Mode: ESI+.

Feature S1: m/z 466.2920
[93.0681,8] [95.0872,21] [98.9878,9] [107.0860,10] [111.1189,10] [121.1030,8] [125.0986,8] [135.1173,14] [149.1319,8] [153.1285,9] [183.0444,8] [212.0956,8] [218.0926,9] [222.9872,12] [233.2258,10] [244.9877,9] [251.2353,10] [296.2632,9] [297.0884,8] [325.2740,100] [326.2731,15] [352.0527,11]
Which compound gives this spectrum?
lysophosphatidylethanolamine; LPE 17:1; C22H44NO7P; [M+H]+. Double-bond position and branching are not determined. Eluted at 6.4 min.

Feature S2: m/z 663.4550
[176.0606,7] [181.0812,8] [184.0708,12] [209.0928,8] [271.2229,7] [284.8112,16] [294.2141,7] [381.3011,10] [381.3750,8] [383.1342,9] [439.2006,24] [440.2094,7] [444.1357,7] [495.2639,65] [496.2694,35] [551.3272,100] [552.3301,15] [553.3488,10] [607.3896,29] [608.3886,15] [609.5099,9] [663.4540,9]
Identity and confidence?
Formula C42H63O4P, ion [M+H]+. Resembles Tris(2,4-di-tert-butylphenyl)phosphate (CC(C)(C)c1ccc(OP(=O)(Oc2ccc(C(C)(C)C)cc2C(C)(C)C)Oc2ccc(C(C)(C)C)cc2C(C)(C)C)c(C(C)(C)C)c1) but not peak for peak; possibly an isomer. Compound class: Organic acids and derivatives / Organic phosphoric acids and derivatives. Eluted at 9.2 min.

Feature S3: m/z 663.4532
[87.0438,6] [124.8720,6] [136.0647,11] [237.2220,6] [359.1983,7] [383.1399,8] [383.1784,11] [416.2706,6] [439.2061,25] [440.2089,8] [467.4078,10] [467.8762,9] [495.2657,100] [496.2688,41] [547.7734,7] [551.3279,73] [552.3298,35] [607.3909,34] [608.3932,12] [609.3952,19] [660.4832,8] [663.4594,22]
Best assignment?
Formula C42H63O4P, ion [M+H]+. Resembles Tris(2,4-di-tert-butylphenyl)phosphate (CC(C)(C)c1ccc(OP(=O)(Oc2ccc(C(C)(C)C)cc2C(C)(C)C)Oc2ccc(C(C)(C)C)cc2C(C)(C)C)c(C(C)(C)C)c1) but not peak for peak; possibly an isomer. (Organic acids and derivatives / Organic phosphoric acids and derivatives). Eluted at 9.8 min.

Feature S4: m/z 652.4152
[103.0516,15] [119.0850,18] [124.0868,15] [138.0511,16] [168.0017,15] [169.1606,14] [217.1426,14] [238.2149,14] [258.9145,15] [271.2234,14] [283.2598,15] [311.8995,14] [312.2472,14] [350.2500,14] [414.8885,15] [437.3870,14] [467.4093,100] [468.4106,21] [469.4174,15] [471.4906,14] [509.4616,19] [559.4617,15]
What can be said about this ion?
[M+H]+ of PS 26:0, C32H62NO10P (rule-based lipid annotation). Sum composition; the individual chains are not resolved. Eluted at 9.4 min.

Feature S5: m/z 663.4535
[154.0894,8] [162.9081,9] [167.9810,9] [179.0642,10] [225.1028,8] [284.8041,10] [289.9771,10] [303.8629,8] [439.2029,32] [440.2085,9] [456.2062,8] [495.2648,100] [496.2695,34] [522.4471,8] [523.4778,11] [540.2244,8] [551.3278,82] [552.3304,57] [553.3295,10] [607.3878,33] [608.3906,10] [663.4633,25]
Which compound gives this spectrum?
Level 3: C42H63O4P | [M+H]+ | Tris(2,4-di-tert-butylphenyl)phosphate or isomer | CC(C)(C)c1ccc(OP(=O)(Oc2ccc(C(C)(C)C)cc2C(C)(C)C)Oc2ccc(C(C)(C)C)cc2C(C)(C)C)c(C(C)(C)C)c1. Class: Organic acids and derivatives > Organic phosphoric acids and derivatives. Eluted at 9.3 min.

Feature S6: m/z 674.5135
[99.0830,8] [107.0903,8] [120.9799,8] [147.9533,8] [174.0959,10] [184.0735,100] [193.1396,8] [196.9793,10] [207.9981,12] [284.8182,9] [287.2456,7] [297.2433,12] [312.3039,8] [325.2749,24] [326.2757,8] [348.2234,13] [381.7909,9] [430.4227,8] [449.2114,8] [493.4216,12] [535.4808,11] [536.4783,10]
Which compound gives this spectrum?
Tentative composition C37H73NO7P+. Class: Glycerophospholipids. Confidence 0.75. Eluted at 9.5 min.

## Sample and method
Source given for the study: Homo sapiens
Instrument: maXis
Preparation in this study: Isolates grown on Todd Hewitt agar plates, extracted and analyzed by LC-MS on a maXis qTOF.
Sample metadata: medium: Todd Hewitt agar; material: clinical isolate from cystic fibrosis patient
Data set: CF Strains Todd Hewitt Agar
